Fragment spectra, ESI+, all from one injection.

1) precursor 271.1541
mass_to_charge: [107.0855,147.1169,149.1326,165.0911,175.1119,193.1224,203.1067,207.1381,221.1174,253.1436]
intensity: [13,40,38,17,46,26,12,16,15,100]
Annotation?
The ion is C14H23O5+. (p = 1.00). Eluted at 7.8 min.
Peaks:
  253.1436 C14H21O4+ loss of H2O
  221.1174 C13H17O3+ loss of CH6O2
  207.1381 C13H19O2+ loss of CH2O2 + H2O
  203.1067 C13H15O2+ loss of CH8O3
  193.1224 C12H17O2+ loss of C2H6O3
  175.1119 C12H15O+ loss of C2H8O4
  165.0911 C10H13O2+
  149.1326 C11H17+
  147.1169 C11H15+
  107.0855 C8H11+

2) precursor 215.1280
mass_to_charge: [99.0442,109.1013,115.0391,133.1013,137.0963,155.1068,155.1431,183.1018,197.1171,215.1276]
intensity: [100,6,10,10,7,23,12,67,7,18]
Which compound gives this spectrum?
The ion is C11H19O4+. Likely class: Keto acids and derivatives. (p = 1.00). Eluted at 7.8 min.
Peaks:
  215.1276 precursor
  197.1171 C11H17O3+ loss of H2O
  183.1018 C10H15O3+ loss of CH4O
  155.1068 C9H15O2+ loss of C2H4O2
  137.0963 C9H13O+ loss of C2H6O3
  133.1013 C10H13+ loss of CH6O4
  115.0391 C5H7O3+
  109.1013 C8H13+
  99.0442 C5H7O2+

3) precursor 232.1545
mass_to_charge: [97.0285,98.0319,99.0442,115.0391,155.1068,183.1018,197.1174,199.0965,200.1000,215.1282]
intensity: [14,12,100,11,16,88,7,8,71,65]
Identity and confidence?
Likely formula C11H18O4 ([M+NH4]+, ion C11H22NO4+). Likely class: Keto acids and derivatives. (p = 0.95). Eluted at 7.8 min.
Peaks:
  215.1282 C11H19O4+ loss of NH3
  197.1174 C11H17O3+ loss of H2O + NH3
  183.1018 C10H15O3+ loss of CH7NO
  155.1068 C9H15O2+ loss of C2H7NO2
  115.0391 C5H7O3+
  99.0442 C5H7O2+
  97.0285 C5H5O2+

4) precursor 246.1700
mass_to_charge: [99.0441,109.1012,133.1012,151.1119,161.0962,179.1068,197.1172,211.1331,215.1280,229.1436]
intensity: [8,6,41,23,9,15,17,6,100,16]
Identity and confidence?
The ion is C12H24NO4+. (p = 1.00). Eluted at 7.8 min.
Peaks:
  229.1436 C12H21O4+ loss of NH3
  215.1280 C11H19O4+ loss of CH5N
  211.1331 C12H19O3+ loss of H2O + NH3
  197.1172 C11H17O3+ loss of CH7NO
  179.1068 C11H15O2+ loss of CH9NO2
  161.0962 C11H13O+ loss of CH11NO3
  151.1119 C10H15O+ loss of C2H9NO3
  133.1012 C10H13+
  109.1012 C8H13+
  99.0441 C5H7O2+

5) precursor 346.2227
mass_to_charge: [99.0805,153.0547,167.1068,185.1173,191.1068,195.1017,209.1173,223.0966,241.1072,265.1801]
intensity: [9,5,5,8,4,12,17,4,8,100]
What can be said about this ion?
Likely formula C17H28O6 ([M+NH4]+, ion C17H32NO6+). (p = 0.94). Eluted at 7.9 min.
Peaks:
  265.1801 C16H25O3+ loss of CH7NO3
  185.1173 C10H17O3+
  167.1068 C10H15O2+
  153.0547 C8H9O3+
  99.0805 C6H11O+

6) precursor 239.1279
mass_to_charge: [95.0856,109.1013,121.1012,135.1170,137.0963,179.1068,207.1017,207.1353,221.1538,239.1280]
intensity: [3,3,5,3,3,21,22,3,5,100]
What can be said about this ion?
Likely formula C13H18O4 ([M+H]+, ion C13H19O4+). (p = 0.91). Eluted at 7.9 min.
Peaks:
  239.1280 precursor
  207.1017 C12H15O3+ loss of CH4O
  179.1068 C11H15O2+ loss of C2H4O2
  137.0963 C9H13O+
  135.1170 C10H15+
  121.1012 C9H13+
  109.1013 C8H13+
  95.0856 C7H11+

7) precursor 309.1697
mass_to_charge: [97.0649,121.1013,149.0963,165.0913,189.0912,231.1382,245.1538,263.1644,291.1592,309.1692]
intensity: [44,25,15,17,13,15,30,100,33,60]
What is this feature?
Level 3: related to the [M+H-H2O]+ ion of artemisinin, CC1CCC2C(C)C(=O)OC3OC4(C)CCC1C32OO4, with +C2H4O (+44.0262 Da). That gives C17H25O5+. The formula is firmer than the structure. Eluted at 7.9 min.
Peaks:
  309.1692 precursor
  291.1592 C17H23O4+ loss of H2O
  263.1644 C16H23O3+ loss of CH2O2
  245.1538 C16H21O2+ loss of CH2O2 + H2O
  231.1382 C15H19O2+ loss of C2H6O3
  189.0912 C12H13O2+
  165.0913 C10H13O2+
  149.0963 C10H13O+
  121.1013 C9H13+
  97.0649 C6H9O+

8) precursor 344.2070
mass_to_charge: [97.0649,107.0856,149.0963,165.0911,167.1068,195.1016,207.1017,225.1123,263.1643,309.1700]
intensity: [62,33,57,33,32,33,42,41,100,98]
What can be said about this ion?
Likely formula C17H26O6 ([M+NH4]+, ion C17H30NO6+). (p = 0.99). Eluted at 7.9 min.
Peaks:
  309.1700 C17H25O5+ loss of H2O + NH3
  263.1643 C16H23O3+ loss of CH7NO3
  225.1123 C12H17O4+
  195.1016 C11H15O3+
  167.1068 C10H15O2+
  165.0911 C10H13O2+
  149.0963 C10H13O+
  107.0856 C8H11+
  97.0649 C6H9O+

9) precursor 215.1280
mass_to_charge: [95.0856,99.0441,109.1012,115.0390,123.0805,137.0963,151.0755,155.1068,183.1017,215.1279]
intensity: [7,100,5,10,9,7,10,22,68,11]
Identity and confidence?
The ion is C11H19O4+. Likely class: Keto acids and derivatives. (p = 1.00). Eluted at 7.9 min.
Peaks:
  215.1279 precursor
  183.1017 C10H15O3+ loss of CH4O
  155.1068 C9H15O2+ loss of C2H4O2
  151.0755 C9H11O2+ loss of C2H8O2
  137.0963 C9H13O+ loss of C2H6O3
  123.0805 C8H11O+ loss of C3H8O3
  115.0390 C5H7O3+
  109.1012 C8H13+
  99.0441 C5H7O2+
  95.0856 C7H11+

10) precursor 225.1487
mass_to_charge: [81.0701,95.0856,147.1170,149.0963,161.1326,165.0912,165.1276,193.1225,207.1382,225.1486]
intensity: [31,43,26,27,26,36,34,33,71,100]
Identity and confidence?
The ion is C13H21O3+. (p = 1.00). Eluted at 7.9 min.
Peaks:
  225.1486 precursor
  207.1382 C13H19O2+ loss of H2O
  193.1225 C12H17O2+ loss of CH4O
  165.1276 C11H17O+ loss of C2H4O2
  165.0912 C10H13O2+ loss of C3H8O
  161.1326 C12H17+ loss of CH2O2 + H2O
  149.0963 C10H13O+ loss of C3H8O2
  147.1170 C11H15+ loss of C2H6O3
  95.0856 C7H11+
  81.0701 C6H9+

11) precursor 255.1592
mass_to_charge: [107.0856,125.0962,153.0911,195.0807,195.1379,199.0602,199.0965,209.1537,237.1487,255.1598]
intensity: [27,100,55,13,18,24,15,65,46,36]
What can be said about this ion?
The ion is C14H23O4+. (p = 0.99). Eluted at 7.9 min.
Peaks:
  255.1598 precursor
  237.1487 C14H21O3+ loss of H2O
  209.1537 C13H21O2+ loss of CH2O2
  199.0965 C10H15O4+ loss of C4H8
  195.1379 C12H19O2+ loss of C2H4O2
  153.0911 C9H13O2+
  125.0962 C8H13O+
  107.0856 C8H11+

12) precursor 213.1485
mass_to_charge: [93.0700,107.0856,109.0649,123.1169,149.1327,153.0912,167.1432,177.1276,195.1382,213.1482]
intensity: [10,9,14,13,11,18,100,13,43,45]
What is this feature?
The ion is C12H21O3+. (p = 1.00). Eluted at 8.0 min.
Peaks:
  213.1482 precursor
  195.1382 C12H19O2+ loss of H2O
  177.1276 C12H17O+ loss of 2 H2O
  167.1432 C11H19O+ loss of CH2O2
  153.0912 C9H13O2+ loss of C3H8O
  149.1327 C11H17+ loss of CH2O2 + H2O
  123.1169 C9H15+ loss of C3H6O3
  109.0649 C7H9O+
  107.0856 C8H11+
  93.0700 C7H9+

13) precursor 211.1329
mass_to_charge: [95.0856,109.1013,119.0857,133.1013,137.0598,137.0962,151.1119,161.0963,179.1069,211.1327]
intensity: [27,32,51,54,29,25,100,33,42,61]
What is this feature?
The ion is C12H19O3+. (p = 1.00). Eluted at 8.0 min.
Peaks:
  211.1327 precursor
  179.1069 C11H15O2+ loss of CH4O
  161.0963 C11H13O+ loss of CH6O2
  151.1119 C10H15O+ loss of C2H4O2
  137.0962 C9H13O+ loss of C3H6O2
  137.0598 C8H9O2+ loss of C4H10O
  133.1013 C10H13+ loss of C2H6O3
  119.0857 C9H11+ loss of C3H8O3
  109.1013 C8H13+
  95.0856 C7H11+

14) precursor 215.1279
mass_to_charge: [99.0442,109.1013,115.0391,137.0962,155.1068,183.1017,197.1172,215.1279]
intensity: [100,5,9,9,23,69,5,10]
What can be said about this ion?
The ion is C11H19O4+. Likely class: Keto acids and derivatives. (p = 1.00). Eluted at 8.0 min.
Peaks:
  215.1279 precursor
  197.1172 C11H17O3+ loss of H2O
  183.1017 C10H15O3+ loss of CH4O
  155.1068 C9H15O2+ loss of C2H4O2
  137.0962 C9H13O+ loss of C2H6O3
  115.0391 C5H7O3+
  109.1013 C8H13+
  99.0442 C5H7O2+

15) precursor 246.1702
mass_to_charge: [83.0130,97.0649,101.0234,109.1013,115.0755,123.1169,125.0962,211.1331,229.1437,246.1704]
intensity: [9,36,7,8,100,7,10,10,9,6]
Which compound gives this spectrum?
The ion is C12H24NO4+. (p = 1.00). Eluted at 8.0 min.
Peaks:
  246.1704 precursor
  229.1437 C12H21O4+ loss of NH3
  211.1331 C12H19O3+ loss of H2O + NH3
  125.0962 C8H13O+
  123.1169 C9H15+
  115.0755 C6H11O2+
  109.1013 C8H13+
  101.0234 C4H5O3+
  97.0649 C6H9O+
  83.0130 C4H3O2+

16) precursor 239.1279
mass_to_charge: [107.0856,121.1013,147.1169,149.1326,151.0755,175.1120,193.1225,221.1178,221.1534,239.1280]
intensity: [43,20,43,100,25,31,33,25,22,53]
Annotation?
The ion is C13H19O4+. (p = 1.00). Eluted at 8.1 min.
Peaks:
  239.1280 precursor
  221.1178 C13H17O3+ loss of H2O
  193.1225 C12H17O2+ loss of CH2O2
  175.1120 C12H15O+ loss of CH2O2 + H2O
  151.0755 C9H11O2+ loss of C4H8O2
  149.1326 C11H17+ loss of C2H2O4
  147.1169 C11H15+ loss of C2H4O4
  121.1013 C9H13+
  107.0856 C8H11+

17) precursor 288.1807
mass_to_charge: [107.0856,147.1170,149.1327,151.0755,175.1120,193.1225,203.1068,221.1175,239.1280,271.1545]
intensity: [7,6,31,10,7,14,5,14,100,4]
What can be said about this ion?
The ion is C14H26NO5+. (p = 1.00). Eluted at 8.1 min.
Peaks:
  271.1545 C14H23O5+ loss of NH3
  239.1280 C13H19O4+ loss of CH7NO
  221.1175 C13H17O3+ loss of CH9NO2
  203.1068 C13H15O2+ loss of CH11NO3
  193.1225 C12H17O2+ loss of C2H9NO3
  175.1120 C12H15O+
  151.0755 C9H11O2+
  149.1327 C11H17+
  147.1170 C11H15+
  107.0856 C8H11+

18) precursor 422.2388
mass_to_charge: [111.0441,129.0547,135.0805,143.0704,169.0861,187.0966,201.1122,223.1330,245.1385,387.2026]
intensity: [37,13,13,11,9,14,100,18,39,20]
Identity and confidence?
Likely formula C19H32O9 ([M+NH4]+, ion C19H36NO9+). (p = 0.98). Eluted at 8.1 min.
Peaks:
  387.2026 C19H31O8+ loss of H2O + NH3
  245.1385 C12H21O5+
  223.1330 C13H19O3+
  201.1122 C10H17O4+
  187.0966 C9H15O4+
  169.0861 C9H13O3+
  143.0704 C7H11O3+
  135.0805 C9H11O+
  129.0547 C6H9O3+
  111.0441 C6H7O2+

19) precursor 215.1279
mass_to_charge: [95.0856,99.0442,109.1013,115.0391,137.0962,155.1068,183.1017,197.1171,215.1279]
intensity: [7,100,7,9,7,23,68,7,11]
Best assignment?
The ion is C11H19O4+. Likely class: Keto acids and derivatives. (p = 1.00). Eluted at 8.1 min.
Peaks:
  215.1279 precursor
  197.1171 C11H17O3+ loss of H2O
  183.1017 C10H15O3+ loss of CH4O
  155.1068 C9H15O2+ loss of C2H4O2
  137.0962 C9H13O+ loss of C2H6O3
  115.0391 C5H7O3+
  109.1013 C8H13+
  99.0442 C5H7O2+
  95.0856 C7H11+

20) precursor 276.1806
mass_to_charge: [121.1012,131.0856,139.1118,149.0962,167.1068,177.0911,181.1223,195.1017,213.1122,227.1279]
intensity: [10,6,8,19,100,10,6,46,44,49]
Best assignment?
The ion is C13H26NO5+. (p = 1.00). Eluted at 8.1 min.
Peaks:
  227.1279 C12H19O4+ loss of CH7NO
  213.1122 C11H17O4+ loss of C2H9NO
  195.1017 C11H15O3+ loss of C2H11NO2
  181.1223 C11H17O2+ loss of C2H9NO3
  177.0911 C11H13O2+ loss of C2H13NO3
  167.1068 C10H15O2+
  149.0962 C10H13O+
  139.1118 C9H15O+
  131.0856 C10H11+
  121.1012 C9H13+

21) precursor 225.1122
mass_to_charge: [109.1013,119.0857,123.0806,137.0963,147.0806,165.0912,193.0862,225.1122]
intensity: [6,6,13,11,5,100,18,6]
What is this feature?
Likely formula C12H16O4 ([M+H]+, ion C12H17O4+). (p = 0.95). Eluted at 8.1 min.
Structure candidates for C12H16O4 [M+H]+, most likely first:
  COC(=O)C12CCC(C)(C(=O)C1=O)C2(C)C 13%
  CC(=O)OC1CC2C(=O)C(=O)C1(C)C2(C)C 13%
  methyl 5-methyl-2,6-dioxobicyclo[3.3.1]nonane-1-carboxylate, COC(=O)C12CCC(=O)C(C)(CCC1=O)C2 12%
  C=C(C)C1(C(=O)OC)CCC(=O)C(C)C1=O 9%
  other 53%
Peaks:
  225.1122 precursor
  193.0862 C11H13O3+ loss of CH4O
  165.0912 C10H13O2+ loss of C2H4O2
  147.0806 C10H11O+ loss of C2H6O3
  137.0963 C9H13O+ loss of C3H4O3
  123.0806 C8H11O+
  119.0857 C9H11+
  109.1013 C8H13+

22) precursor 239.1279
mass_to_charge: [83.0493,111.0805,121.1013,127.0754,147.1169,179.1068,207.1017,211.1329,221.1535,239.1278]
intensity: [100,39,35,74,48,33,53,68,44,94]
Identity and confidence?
The ion is C13H19O4+. (p = 0.99). Eluted at 8.2 min.
Peaks:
  239.1278 precursor
  211.1329 C12H19O3+ loss of CO
  207.1017 C12H15O3+ loss of CH4O
  179.1068 C11H15O2+ loss of C2H4O2
  147.1169 C11H15+ loss of C2H4O4
  127.0754 C7H11O2+
  121.1013 C9H13+
  111.0805 C7H11O+
  83.0493 C5H7O+

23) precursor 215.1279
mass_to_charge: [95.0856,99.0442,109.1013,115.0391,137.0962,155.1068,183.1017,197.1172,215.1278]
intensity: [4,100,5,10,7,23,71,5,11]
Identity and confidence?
The ion is C11H19O4+. (p = 1.00). Eluted at 8.2 min.
Peaks:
  215.1278 precursor
  197.1172 C11H17O3+ loss of H2O
  183.1017 C10H15O3+ loss of CH4O
  155.1068 C9H15O2+ loss of C2H4O2
  137.0962 C9H13O+ loss of C2H6O3
  115.0391 C5H7O3+
  109.1013 C8H13+
  99.0442 C5H7O2+
  95.0856 C7H11+

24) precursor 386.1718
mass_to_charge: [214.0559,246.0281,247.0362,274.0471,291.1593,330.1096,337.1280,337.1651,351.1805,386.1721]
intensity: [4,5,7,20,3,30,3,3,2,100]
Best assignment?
Not annotated. Eluted at 8.2 min.

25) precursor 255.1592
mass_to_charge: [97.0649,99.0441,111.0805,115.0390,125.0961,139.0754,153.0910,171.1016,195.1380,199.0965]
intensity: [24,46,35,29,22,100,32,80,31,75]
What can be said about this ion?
The ion is C14H23O4+. (p = 0.93). Eluted at 8.2 min.
Peaks:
  199.0965 C10H15O4+ loss of C4H8
  195.1380 C12H19O2+ loss of C2H4O2
  171.1016 C9H15O3+ loss of C5H8O
  153.0910 C9H13O2+
  139.0754 C8H11O2+
  125.0961 C8H13O+
  115.0390 C5H7O3+
  111.0805 C7H11O+
  99.0441 C5H7O2+
  97.0649 C6H9O+

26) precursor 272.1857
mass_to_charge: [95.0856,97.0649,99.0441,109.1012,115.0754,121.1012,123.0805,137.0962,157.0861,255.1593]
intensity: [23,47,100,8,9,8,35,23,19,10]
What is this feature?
The ion is C14H26NO4+. (p = 1.00). Eluted at 8.2 min.
Peaks:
  255.1593 C14H23O4+ loss of NH3
  157.0861 C8H13O3+
  137.0962 C9H13O+
  123.0805 C8H11O+
  121.1012 C9H13+
  115.0754 C6H11O2+
  109.1012 C8H13+
  99.0441 C5H7O2+
  97.0649 C6H9O+
  95.0856 C7H11+

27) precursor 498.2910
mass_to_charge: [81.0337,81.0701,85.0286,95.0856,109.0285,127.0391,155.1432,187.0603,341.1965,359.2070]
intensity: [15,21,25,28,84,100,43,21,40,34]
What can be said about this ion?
Likely formula C22H40O11 ([M+NH4]+, ion C22H44NO11+). Likely class: Saccharolipids. (p = 0.99). Eluted at 8.2 min.
Peaks:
  187.0603 C8H11O5+
  155.1432 C10H19O+
  127.0391 C6H7O3+
  109.0285 C6H5O2+
  95.0856 C7H11+
  85.0286 C4H5O2+
  81.0701 C6H9+
  81.0337 C5H5O+

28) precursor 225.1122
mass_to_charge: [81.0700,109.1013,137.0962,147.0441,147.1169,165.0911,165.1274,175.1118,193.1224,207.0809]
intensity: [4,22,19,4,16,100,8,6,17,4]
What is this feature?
The ion is C12H17O4+. (p = 1.00). Eluted at 8.3 min.
Peaks:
  165.0911 C10H13O2+ loss of C2H4O2
  147.1169 C11H15+ loss of CH2O4
  147.0441 C9H7O2+ loss of C3H10O2
  137.0962 C9H13O+ loss of C3H4O3
  109.1013 C8H13+
  81.0700 C6H9+

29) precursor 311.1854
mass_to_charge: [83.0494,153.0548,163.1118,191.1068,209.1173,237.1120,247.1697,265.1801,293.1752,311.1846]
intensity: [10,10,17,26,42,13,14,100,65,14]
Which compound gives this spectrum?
Likely formula C17H26O5 ([M+H]+, ion C17H27O5+). (p = 0.84). Eluted at 8.3 min.
Peaks:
  311.1846 precursor
  293.1752 C17H25O4+ loss of H2O
  265.1801 C16H25O3+ loss of CH2O2
  247.1697 C16H23O2+ loss of CH2O2 + H2O
  237.1120 C13H17O4+ loss of C4H10O
  209.1173 C12H17O3+
  191.1068 C12H15O2+
  163.1118 C11H15O+
  153.0548 C8H9O3+
  83.0494 C5H7O+

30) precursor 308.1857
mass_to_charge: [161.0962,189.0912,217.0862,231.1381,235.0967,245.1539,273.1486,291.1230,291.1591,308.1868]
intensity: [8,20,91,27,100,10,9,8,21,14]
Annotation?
Likely formula C17H22O4 ([M+NH4]+, ion C17H26NO4+). (p = 0.95). Eluted at 8.3 min.
Peaks:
  308.1868 precursor
  291.1591 C17H23O4+ loss of NH3
  273.1486 C17H21O3+ loss of H2O + NH3
  245.1539 C16H21O2+ loss of CH5NO2
  235.0967 C13H15O4+ loss of C4H11N
  231.1381 C15H19O2+ loss of C2H7NO2
  189.0912 C12H13O2+
  161.0962 C11H13O+

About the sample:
Source given for the study: Ocean Environmental Samples
Mass spectrometer: Q Exactive
Sample: method: Q Exactive LC-MS
Dataset: 220420 PlumesBlooms EnvMetabOrbi
